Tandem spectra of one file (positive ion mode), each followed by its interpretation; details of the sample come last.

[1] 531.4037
53.039, 7 [C4H5+]; 55.055, 41 [C4H7+]; 67.055, 82 [C5H7+]; 69.071, 29 [C5H9+]; 71.050, 9 [C4H7O+]; 79.055, 60 [C6H7+]; 81.070, 100 [C6H9+]; 83.086, 17 [C6H11+]; 85.065, 9 [C5H9O+]; 91.055, 44 [C7H7+]; 93.070, 61 [C7H9+]; 95.049, 8 [C6H7O+]; 95.086, 90 [C7H11+]; 97.065, 11 [C6H9O+]; 97.102, 7 [C7H13+]; 105.070, 35 [C8H9+]; 107.086, 26 [C8H11+]; 109.101, 20 [C8H13+]; 117.070, 7 [C9H9+]; 119.086, 30 [C9H11+]; 121.101, 20 [C9H13+]; 131.085, 13 [C10H11+]; 133.101, 22 [C10H13+]; 135.116, 17 [C10H15+]; 137.133, 7 [C10H17+]; 145.101, 10 [C11H13+]; 147.117, 8 [C11H15+]; 149.132, 7 [C11H17+]; 159.116, 8 [C12H15+]; 161.132, 25 [C12H17+]; 179.143, 10 [C12H19O+]; 253.180, 24 [C15H25O3+]; 261.220, 8; 335.257, 9; 513.393, 9 [C33H53O4+ loss of H2O]; 531.403, 64 [C33H55O5+ precursor]
-> Ion formula C33H55O5+; adduct and structure open. (p = 0.99). Collision energy 27.5.

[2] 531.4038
55.055, 24 [C4H7+]; 57.034, 8 [C3H5O+]; 57.071, 5 [C4H9+]; 65.039, 5 [C5H5+]; 67.055, 74 [C5H7+]; 69.071, 26 [C5H9+]; 79.055, 46 [C6H7+]; 81.070, 62 [C6H9+]; 83.086, 16 [C6H11+]; 85.065, 6 [C5H9O+]; 91.055, 32 [C7H7+]; 93.070, 47 [C7H9+]; 95.050, 8 [C6H7O+]; 95.086, 89 [C7H11+]; 97.065, 6 [C6H9O+]; 97.102, 9 [C7H13+]; 99.081, 5 [C6H11O+]; 105.070, 19 [C8H9+]; 107.086, 23 [C8H11+]; 109.101, 23 [C8H13+]; 117.070, 7 [C9H9+]; 119.085, 25 [C9H11+]; 121.101, 17 [C9H13+]; 131.086, 12 [C10H11+]; 133.101, 17 [C10H13+]; 135.117, 14 [C10H15+]; 137.133, 5 [C10H17+]; 145.102, 9 [C11H13+]; 147.117, 6 [C11H15+]; 149.133, 7 [C11H17+]; 159.117, 8 [C12H15+]; 161.132, 15 [C12H17+]; 179.143, 6 [C12H19O+]; 439.356, 5 [C30H47O2+ loss of C3H8O3]; 513.391, 7; 531.404, 100 [C33H55O5+ precursor]
-> Ion formula C33H55O5+; adduct and structure open. (p = 0.99). Collision energy 27.5.

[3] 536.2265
55.055, 10 [C4H7+]; 56.050, 4 [C3H6N+]; 58.996, 19 [C2H3S+]; 67.055, 5 [C5H7+]; 70.066, 17 [C4H8N+]; 72.081, 12 [C4H10N+]; 76.022, 100 [C2H6NS+]; 79.055, 8 [C6H7+]; 81.034, 21 [C5H5O+]; 81.071, 6 [C6H9+]; 83.050, 6 [C5H7O+]; 83.086, 9 [C6H11+]; 84.045, 29 [C4H6NO+]; 84.081, 15 [C5H10N+]; 86.097, 13 [C5H12N+]; 88.040, 4 [C3H6NO2+]; 91.055, 9 [C7H7+]; 95.049, 8 [C6H7O+]; 116.017, 23 [C4H6NOS+]; 119.086, 5 [C9H11+]; 120.081, 9 [C8H10N+]; 129.102, 11 [C6H13N2O+]; 130.050, 16 [C5H8NO3+]; 133.101, 4; 142.032, 7 [C6H8NOS+]; 144.011, 13 [C5H6NO2S+]; 147.117, 4; 157.101, 4 [C12H13+]; 162.022, 48 [C5H8NO3S+]; 170.027, 4 [C7H8NO2S+]; 179.048, 98 [C5H11N2O3S+]; 193.122, 15 [C12H17O2+]; 211.133, 22 [C12H19O3+]; 233.059, 24; 245.060, 5; 308.091, 88 [C10H18N3O6S+]
-> Likely formula C22H37N3O10S ([M+H]+, ion C22H38N3O10S+). (p = 0.97). Collision energy 27.5.

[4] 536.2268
55.055, 8 [C4H7+]; 58.996, 13 [C2H3S+]; 67.055, 6 [C5H7+]; 70.066, 16 [C4H8N+]; 76.022, 100 [C2H6NS+]; 79.055, 8 [C6H7+]; 81.034, 29 [C5H5O+]; 81.070, 8 [C6H9+]; 83.050, 10 [C5H7O+]; 83.086, 12 [C6H11+]; 84.045, 30 [C4H6NO+]; 84.081, 11 [C5H10N+]; 85.040, 8 [C3H5N2O+]; 86.097, 4 [C5H12N+]; 86.990, 5 [C3H3OS+]; 91.054, 11 [C7H7+]; 93.070, 5 [C7H9+]; 95.049, 10 [C6H7O+]; 105.070, 8 [C8H9+]; 116.017, 24 [C4H6NOS+]; 120.081, 7 [C8H10N+]; 129.102, 8 [C6H13N2O+]; 130.050, 20 [C5H8NO3+]; 131.045, 6 [C4H7N2O3+]; 142.032, 10 [C6H8NOS+]; 144.011, 14 [C5H6NO2S+]; 147.117, 6 [C11H15+]; 162.022, 42 [C5H8NO3S+]; 170.027, 5 [C7H8NO2S+]; 175.112, 7 [C12H15O+]; 177.033, 17 [C5H9N2O3S+]; 179.048, 97 [C5H11N2O3S+]; 193.122, 19 [C12H17O2+]; 211.133, 33 [C12H19O3+]; 233.058, 22; 308.091, 78 [C10H18N3O6S+]
-> Likely formula C22H37N3O10S ([M+H]+, ion C22H38N3O10S+). Class: Carboxylic acids and derivatives. (p = 0.98). Collision energy 27.5.

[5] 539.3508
55.055, 9 [C4H7+]; 57.071, 12 [C4H9+]; 61.011, 15 [C2H5S+]; 67.055, 23 [C5H7+]; 69.071, 6 [C5H9+]; 71.086, 10 [C5H11+]; 72.045, 38 [C3H6NO+]; 78.038, 27 [C2H8NS+]; 79.055, 22 [C6H7+]; 81.071, 18 [C6H9+]; 88.022, 7 [C3H6NS+]; 89.060, 13; 91.055, 10 [C7H7+]; 93.070, 18 [C7H9+]; 95.086, 19 [C7H11+]; 97.065, 5 [C6H9O+]; 99.055, 7 [C4H7N2O+]; 102.038, 46 [C4H8NS+]; 105.070, 9 [C8H9+]; 107.086, 14 [C8H11+]; 109.102, 11 [C8H13+]; 114.037, 9 [C5H8NS+]; 119.086, 5 [C9H11+]; 120.048, 6 [C4H10NOS+]; 121.102, 14 [C9H13+]; 131.064, 20 [C5H11N2S+]; 132.048, 32 [C5H10NOS+]; 133.086, 6; 135.117, 8 [C10H15+]; 142.086, 12 [C7H12NO2+]; 149.074, 96 [C5H13N2OS+]; 261.127, 12; 315.230, 8; 332.260, 31 [C21H34NO2+]; 409.288, 100 [C23H41N2O2S+ loss of C6H10O3]; 521.341, 57 [C29H49N2O4S+ loss of H2O]
-> Likely formula C29H50N2O5S ([M+H]+, ion C29H51N2O5S+). Class: Fatty Acyls. (p = 0.99). Collision energy 27.5.

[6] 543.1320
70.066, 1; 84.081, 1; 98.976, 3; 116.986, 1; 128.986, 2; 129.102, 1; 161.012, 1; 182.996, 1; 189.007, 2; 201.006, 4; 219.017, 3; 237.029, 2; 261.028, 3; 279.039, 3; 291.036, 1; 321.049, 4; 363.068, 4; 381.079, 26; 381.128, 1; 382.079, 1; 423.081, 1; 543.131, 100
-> Unassigned. Collision energy 27.5.

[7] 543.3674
53.039, 3; 55.055, 10 [C4H7+]; 67.055, 33 [C5H7+]; 69.071, 9 [C5H9+]; 79.055, 41 [C6H7+]; 81.070, 33 [C6H9+]; 83.050, 4; 83.086, 7 [C6H11+]; 91.055, 20 [C7H7+]; 93.070, 54 [C7H9+]; 95.049, 10 [C6H7O+]; 95.086, 40 [C7H11+]; 97.029, 4; 97.065, 4; 105.070, 14 [C8H9+]; 107.049, 7 [C7H7O+]; 107.086, 36 [C8H11+]; 109.101, 6 [C8H13+]; 117.070, 10 [C9H9+]; 119.086, 13 [C9H11+]; 121.065, 6 [C8H9O+]; 121.101, 20 [C9H13+]; 131.085, 5 [C10H11+]; 133.101, 6 [C10H13+]; 135.117, 45 [C10H15+]; 145.101, 25 [C11H13+]; 163.112, 58 [C11H15O+]; 181.122, 14 [C11H17O2+]; 227.127, 100 [C12H19O4+]; 261.221, 7 [C18H29O+]; 543.367, 50 [C33H51O6+ precursor]
-> Ion formula C33H51O6+; adduct and structure open. (p = 0.94). Collision energy 27.5.

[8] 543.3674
53.039, 5 [C4H5+]; 55.055, 12 [C4H7+]; 67.055, 31 [C5H7+]; 69.070, 10 [C5H9+]; 70.058, 12; 71.050, 4; 79.055, 34 [C6H7+]; 81.070, 33 [C6H9+]; 83.086, 7 [C6H11+]; 91.055, 20 [C7H7+]; 93.070, 50 [C7H9+]; 95.049, 8 [C6H7O+]; 95.086, 39 [C7H11+]; 97.029, 4 [C5H5O2+]; 105.070, 14 [C8H9+]; 107.049, 5 [C7H7O+]; 107.086, 30 [C8H11+]; 109.101, 7 [C8H13+]; 117.070, 9 [C9H9+]; 119.086, 14 [C9H11+]; 120.966, 8; 121.065, 5 [C8H9O+]; 121.101, 18 [C9H13+]; 131.085, 6 [C10H11+]; 133.100, 5 [C10H13+]; 135.117, 44 [C10H15+]; 145.101, 20 [C11H13+]; 147.116, 5 [C11H15+]; 149.132, 6 [C11H17+]; 163.112, 47 [C11H15O+]; 181.122, 11 [C11H17O2+]; 207.998, 26; 227.128, 100 [C12H19O4+]; 261.221, 7 [C18H29O+]; 337.273, 5 [C21H37O3+]; 543.367, 46 [C33H51O6+ precursor]
-> Ion formula C33H51O6+; adduct and structure open. (p = 0.94). Collision energy 27.5.

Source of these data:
Species named by the depositors: Polygonatum cyrtonema
Acquired on: Q Exactive
Dataset: Reference metabolome of Polygonatum cyrtonema, several tissues, redundant spectra removed
